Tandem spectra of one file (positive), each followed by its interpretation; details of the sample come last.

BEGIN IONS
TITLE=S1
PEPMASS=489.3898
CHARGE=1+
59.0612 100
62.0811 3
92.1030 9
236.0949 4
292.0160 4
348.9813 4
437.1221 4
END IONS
The ion is C26H53N2O6+. This ion alone may not settle the call. RT 75 s. Collision energy 30.
Annotated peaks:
- 59.0612: C2H7N2+

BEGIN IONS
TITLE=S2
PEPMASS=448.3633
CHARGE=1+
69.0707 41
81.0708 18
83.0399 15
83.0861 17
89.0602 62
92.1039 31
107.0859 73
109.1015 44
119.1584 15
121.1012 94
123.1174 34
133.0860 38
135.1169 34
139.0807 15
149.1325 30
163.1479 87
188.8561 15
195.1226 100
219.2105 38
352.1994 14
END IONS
C24H50NO6+; most likely C24H46O6 as [M+NH4]+. No structure assigned. RT 74 s. Collision energy 30.
Annotated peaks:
- 219.2105: C16H27+
- 195.1226: C8H19O5+
- 163.1479: C12H19+
- 149.1325: C11H17+
- 135.1169: C10H15+
- 123.1174: C9H15+
- 121.1012: C9H13+
- 109.1015: C8H13+
- 107.0859: C8H11+
- 83.0861: C6H11+
- 81.0708: C6H9+
- 69.0707: C5H9+

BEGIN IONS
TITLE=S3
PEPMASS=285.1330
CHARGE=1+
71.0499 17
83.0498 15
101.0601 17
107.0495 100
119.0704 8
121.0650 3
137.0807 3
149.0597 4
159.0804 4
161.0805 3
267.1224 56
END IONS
C14H21O6+; most likely C14H20O6 as [M+H]+. No structure assigned. Likely class: Fatty Acyls. RT 46 s. Collision energy 30.
Annotated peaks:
- 149.0597: C9H9O2+ (C5H12O4 lost)
- 119.0704: C5H11O3+ (C9H10O3 lost)
- 107.0495: C7H7O+ (C7H14O5 lost)
- 101.0601: C5H9O2+ (C9H12O4 lost)
- 83.0498: C5H7O+
- 71.0499: C4H7O+
Candidates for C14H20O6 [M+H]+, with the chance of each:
- 18% O=C(CCc1ccc(O)cc1)OCC(CO)(CO)CO (in silico)
- 82% not listed

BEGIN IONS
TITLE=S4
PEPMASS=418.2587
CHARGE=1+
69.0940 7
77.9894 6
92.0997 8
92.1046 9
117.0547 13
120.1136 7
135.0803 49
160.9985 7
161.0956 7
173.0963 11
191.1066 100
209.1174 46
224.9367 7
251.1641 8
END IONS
C24H36NO5+; most likely C24H32O5 as [M+NH4]+. No structure assigned. Likely class: Benzene and substituted derivatives. RT 79 s. Collision energy 30.
Annotated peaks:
- 251.1641: C15H23O3+ (C9H13NO2 lost)
- 209.1174: C12H17O3+
- 191.1066: C12H15O2+
- 173.0963: C12H13O+
- 135.0803: C9H11O+
- 117.0547: C5H9O3+
Candidates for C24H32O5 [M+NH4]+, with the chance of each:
- 27% CCCOCC(O)COc1ccc(C(C)(C)c2ccc(OCC3CO3)cc2)cc1
- 16% CC(C)OCC(O)COc1ccc(C(C)(C)c2ccc(OCC3CO3)cc2)cc1 (in silico)
- 57% not listed

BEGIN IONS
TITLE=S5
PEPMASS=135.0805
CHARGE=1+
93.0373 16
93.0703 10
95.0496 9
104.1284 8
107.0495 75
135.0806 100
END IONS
The ion is C9H11O+. RT 64 s. Collision energy 30.
Annotated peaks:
- 135.0806: precursor
- 107.0495: C7H7O+ (C2H4 lost)
- 95.0496: C6H7O+ (C3H4 lost)
- 93.0703: C7H9+ (C2H2O lost)
Candidates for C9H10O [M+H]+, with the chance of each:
- 24% Chavicol, C=CCc1ccc(O)cc1
- 3% 2-allylphenol, C=CCc1ccccc1O
- 73% not listed

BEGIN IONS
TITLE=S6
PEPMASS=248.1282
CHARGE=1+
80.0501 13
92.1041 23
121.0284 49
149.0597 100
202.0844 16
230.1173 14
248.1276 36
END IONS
The ion is C14H18NO3+. RT 35 s. Collision energy 30.
Annotated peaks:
- 248.1276: precursor
- 149.0597: C9H9O2+ (C5H9NO lost)
- 121.0284: C7H5O2+ (C7H13NO lost)
- 80.0501: C5H6N+ (C9H12O3 lost)

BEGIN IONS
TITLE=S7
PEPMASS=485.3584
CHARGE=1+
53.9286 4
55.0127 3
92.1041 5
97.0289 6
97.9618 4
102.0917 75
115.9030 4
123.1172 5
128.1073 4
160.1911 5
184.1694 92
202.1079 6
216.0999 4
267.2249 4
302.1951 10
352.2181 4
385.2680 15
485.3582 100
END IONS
C26H49N2O6+; most likely C26H48N2O6 as [M+H]+. No structure assigned. Likely class: Piperidines. RT 22 s. Collision energy 30.
Annotated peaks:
- 485.3582: precursor
- 202.1079: C9H16NO4+
- 184.1694: C11H22NO+
- 128.1073: C7H14NO+
- 123.1172: C9H15+
- 102.0917: C5H12NO+
- 97.0289: C5H5O2+
Candidates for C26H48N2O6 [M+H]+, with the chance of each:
- 49% CC1(C)CC(OC(=O)CCC(=O)OC2CC(C)(C)N(CCO)C(C)(C)C2)CC(C)(C)N1CCO
- 5% CCON1C(C)(C)CC(OC(=O)CCC(=O)OC2CC(C)(C)N(OCC)C(C)(C)C2)CC1(C)C
- 46% not listed

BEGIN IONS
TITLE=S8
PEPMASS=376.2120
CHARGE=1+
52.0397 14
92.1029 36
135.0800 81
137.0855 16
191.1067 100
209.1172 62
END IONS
The ion is C21H30NO5+. This ion alone may not settle the call. RT 34 s. Collision energy 30.
Annotated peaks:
- 209.1172: C12H17O3+ (C9H13NO2 lost)
- 191.1067: C12H15O2+ (C9H15NO3 lost)
- 135.0800: C9H11O+

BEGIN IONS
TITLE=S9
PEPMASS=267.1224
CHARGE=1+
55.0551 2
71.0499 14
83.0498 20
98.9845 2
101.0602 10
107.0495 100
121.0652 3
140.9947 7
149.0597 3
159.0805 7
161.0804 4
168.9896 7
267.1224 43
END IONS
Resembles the [M+H-H2O]+ spectrum of Phomopsolid B (CC=C(C)C(=O)OC1C=CC(=O)OC1C=CC(O)C(C)O, m/z 279.1227); the precursor differs by -C. 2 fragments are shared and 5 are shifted. That gives C14H19O5+. Treat the relationship as a lead only. Co-elutes with S3, which gives this ion as a fragment: possibly formed in the source. RT 45 s. Collision energy 30.
Annotated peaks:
- 267.1224: precursor
- 149.0597: C9H9O2+ (C5H10O3 lost)
- 121.0652: C8H9O+ (C6H10O4 lost)
- 107.0495: C7H7O+ (C7H12O4 lost)
- 101.0602: C5H9O2+ (C9H10O3 lost)
- 83.0498: C5H7O+ (C9H12O4 lost)
- 71.0499: C4H7O+ (C10H12O4 lost)
- 55.0551: C4H7+

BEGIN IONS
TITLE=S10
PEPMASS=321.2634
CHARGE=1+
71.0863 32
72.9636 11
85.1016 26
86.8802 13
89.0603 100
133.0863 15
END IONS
C17H37O5+; most likely C17H36O5 as [M+H]+. No structure assigned. Likely class: Organooxygen compounds. RT 68 s. Collision energy 30.
Annotated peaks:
- 85.1016: C6H13+
- 71.0863: C5H11+
Candidates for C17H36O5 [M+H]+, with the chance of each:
- 30% 2-[2-[2-(2-nonoxyethoxy)ethoxy]ethoxy]ethanol, CCCCCCCCCOCCOCCOCCOCCO
- 4% 2-[2-[2-[2-(7-methyloctoxy)ethoxy]ethoxy]ethoxy]ethanol, CC(C)CCCCCCOCCOCCOCCOCCO
- 66% not listed

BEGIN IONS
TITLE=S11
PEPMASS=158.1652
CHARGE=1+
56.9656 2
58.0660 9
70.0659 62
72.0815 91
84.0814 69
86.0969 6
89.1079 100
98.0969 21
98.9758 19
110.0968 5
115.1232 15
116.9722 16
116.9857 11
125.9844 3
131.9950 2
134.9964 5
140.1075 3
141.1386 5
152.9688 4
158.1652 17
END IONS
C8H20N3+; most likely C8H19N3 as [M+H]+. No structure assigned. Likely class: Organonitrogen compounds. RT 65 s. Collision energy 30.
Annotated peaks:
- 158.1652: precursor
- 141.1386: C8H17N2+ (NH3 lost)
- 115.1232: C6H15N2+ (C2H5N lost)
- 98.0969: C6H12N+ (C2H8N2 lost)
- 89.1079: C4H13N2+ (C4H7N lost)
- 86.0969: C5H12N+ (C3H8N2 lost)
- 84.0814: C5H10N+ (C3H10N2 lost)
- 72.0815: C4H10N+ (C4H10N2 lost)
- 70.0659: C4H8N+ (C4H12N2 lost)
- 58.0660: C3H8N+ (C5H12N2 lost)
Candidates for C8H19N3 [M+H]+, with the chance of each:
- 15% NCC=CCNCCCCN (in silico)
- 3% CNCCCNCC=CCN (in silico)
- 82% not listed

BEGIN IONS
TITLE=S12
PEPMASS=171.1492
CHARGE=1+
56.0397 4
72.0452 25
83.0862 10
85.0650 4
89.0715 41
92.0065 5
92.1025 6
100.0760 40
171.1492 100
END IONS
The ion is C9H19N2O+. Possibly formed in the source. RT 60 s. Collision energy 30.
Annotated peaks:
- 171.1492: precursor
- 100.0760: C5H10NO+ (C4H9N lost)
- 89.0715: C3H9N2O+ (C6H10 lost)
- 85.0650: C5H9O+ (C4H10N2 lost)
- 83.0862: C6H11+ (C3H8N2O lost)
- 72.0452: C3H6NO+ (C6H13N lost)

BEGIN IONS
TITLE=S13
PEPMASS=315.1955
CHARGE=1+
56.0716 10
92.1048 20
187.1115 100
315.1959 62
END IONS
The ion is C20H27O3+. RT 47 s. Collision energy 30.
Annotated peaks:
- 315.1959: precursor
- 187.1115: C13H15O+ (C7H12O2 lost)
Candidates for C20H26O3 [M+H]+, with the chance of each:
- 26% CC(C)c1ccc2c(c1)C(=O)CC1C(C)(C(=O)O)CCCC21C
- 7% CCC1(CC=C2CCCc3cc(OC)ccc32)C(=O)CCC1O
- 67% not listed

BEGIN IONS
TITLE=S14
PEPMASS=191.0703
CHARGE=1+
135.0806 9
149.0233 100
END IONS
The ion is C11H11O3+. RT 78 s. Collision energy 30.
Annotated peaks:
- 149.0233: C8H5O3+ (C3H6 lost)
- 135.0806: C9H11O+ (C2O2 lost)

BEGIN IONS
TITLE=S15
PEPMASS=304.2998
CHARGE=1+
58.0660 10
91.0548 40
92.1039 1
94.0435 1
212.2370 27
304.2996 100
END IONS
Benzododecinium, CCCCCCCCCCCC[N+](C)(C)Cc1ccccc1 or a close isomer (C21H38N, [M]+). Likely class: Benzene and substituted derivatives. RT 65 s. Collision energy 30.
Annotated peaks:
- 304.2996: precursor
- 212.2370: C14H30N+ (C7H8 lost)
- 91.0548: C7H7+
- 58.0660: C3H8N+
Candidates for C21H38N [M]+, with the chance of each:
- 97% Benzododecinium, CCCCCCCCCCCC[N+](C)(C)Cc1ccccc1
- 3% not listed

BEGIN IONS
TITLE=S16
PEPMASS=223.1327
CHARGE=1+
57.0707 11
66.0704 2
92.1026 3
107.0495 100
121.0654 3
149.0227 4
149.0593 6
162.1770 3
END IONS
C13H19O3+; most likely C13H18O3 as [M+H]+. No structure assigned. RT 40 s. Collision energy 30.
Annotated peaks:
- 149.0593: C9H9O2+ (C4H10O lost)
- 107.0495: C7H7O+ (C6H12O2 lost)
- 57.0707: C4H9+ (C9H10O3 lost)
Candidates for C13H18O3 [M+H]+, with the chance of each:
- 19% 2-methylpropyl 3-(4-hydroxyphenyl)propanoate, CC(C)COC(=O)CCc1ccc(O)cc1
- 81% not listed

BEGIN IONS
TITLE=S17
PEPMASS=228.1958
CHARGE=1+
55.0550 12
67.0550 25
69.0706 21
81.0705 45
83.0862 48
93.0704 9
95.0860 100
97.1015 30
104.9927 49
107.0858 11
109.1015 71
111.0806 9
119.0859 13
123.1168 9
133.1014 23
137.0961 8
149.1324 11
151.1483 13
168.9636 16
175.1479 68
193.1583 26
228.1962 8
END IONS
The ion is C13H26NO2+. Likely class: Fatty Acyls. RT 25 s. Collision energy 30.
Annotated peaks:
- 228.1962: precursor
- 175.1479: C13H19+ (2 H2O + NH3 lost)
- 151.1483: C11H19+ (C2H7NO2 lost)
- 149.1324: C11H17+ (C2H9NO2 lost)
- 133.1014: C10H13+ (C3H13NO2 lost)
- 123.1168: C9H15+ (C4H11NO2 lost)
- 119.0859: C9H11+ (C4H15NO2 lost)
- 111.0806: C7H11O+ (C6H15NO lost)
- 109.1015: C8H13+ (C5H13NO2 lost)
- 107.0858: C8H11+ (C5H15NO2 lost)
- 97.1015: C7H13+ (C6H13NO2 lost)
- 95.0860: C7H11+ (C6H15NO2 lost)
- 93.0704: C7H9+ (C6H17NO2 lost)
- 83.0862: C6H11+ (C7H15NO2 lost)
- 81.0705: C6H9+ (C7H17NO2 lost)
- 69.0706: C5H9+ (C8H17NO2 lost)
- 67.0550: C5H7+ (C8H19NO2 lost)
- 55.0550: C4H7+ (C9H19NO2 lost)

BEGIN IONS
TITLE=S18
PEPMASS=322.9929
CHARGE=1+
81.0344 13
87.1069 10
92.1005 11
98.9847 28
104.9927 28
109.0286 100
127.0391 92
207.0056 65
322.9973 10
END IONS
The ion is C6H13O11P2+. Likely class: Organooxygen compounds. RT 33 s. Collision energy 30.
Annotated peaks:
- 322.9973: precursor
- 127.0391: C6H7O3+ (H6O8P2 lost)
- 109.0286: C6H5O2+
- 98.9847: H4O4P+
- 81.0344: C5H5O+
Candidates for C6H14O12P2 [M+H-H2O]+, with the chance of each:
- 30% Fosfructose, O=P(O)(O)OCC1OC(O)(COP(=O)(O)O)C(O)C1O
- 7% 1,6-di-O-phosphono-fructose, O=C(COP(=O)(O)O)C(O)C(O)C(O)COP(=O)(O)O
- 63% not listed

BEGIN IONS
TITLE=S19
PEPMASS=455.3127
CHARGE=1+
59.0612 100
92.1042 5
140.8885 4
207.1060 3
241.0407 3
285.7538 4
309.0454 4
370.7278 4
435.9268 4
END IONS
The ion is C24H43N2O6+. This ion alone may not settle the call. RT 46 s. Collision energy 30.
Annotated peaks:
- 59.0612: C2H7N2+

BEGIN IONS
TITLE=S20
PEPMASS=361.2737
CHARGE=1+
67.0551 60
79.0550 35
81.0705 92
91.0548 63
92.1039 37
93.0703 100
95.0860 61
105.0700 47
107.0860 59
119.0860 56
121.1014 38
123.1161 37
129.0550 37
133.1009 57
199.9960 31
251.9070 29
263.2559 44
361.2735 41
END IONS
The ion is C23H37O3+. Likely class: Fatty Acyls. RT 79 s. Collision energy 30.
Annotated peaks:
- 361.2735: precursor
- 133.1009: C10H13+
- 129.0550: C6H9O3+
- 121.1014: C9H13+
- 119.0860: C9H11+
- 107.0860: C8H11+
- 105.0700: C8H9+
- 95.0860: C7H11+
- 93.0703: C7H9+
- 91.0548: C7H7+
- 81.0705: C6H9+
- 79.0550: C6H7+
- 67.0551: C5H7+

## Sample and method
Source: Homo sapiens
MS platform: Thermo Q Exactive Orbitrap
Extract: MeOH:MeCN:H2O (5:3:2)
Material: cultured CD34+-derived reticulocytes
Method: lipidomics, positive mode
Dataset: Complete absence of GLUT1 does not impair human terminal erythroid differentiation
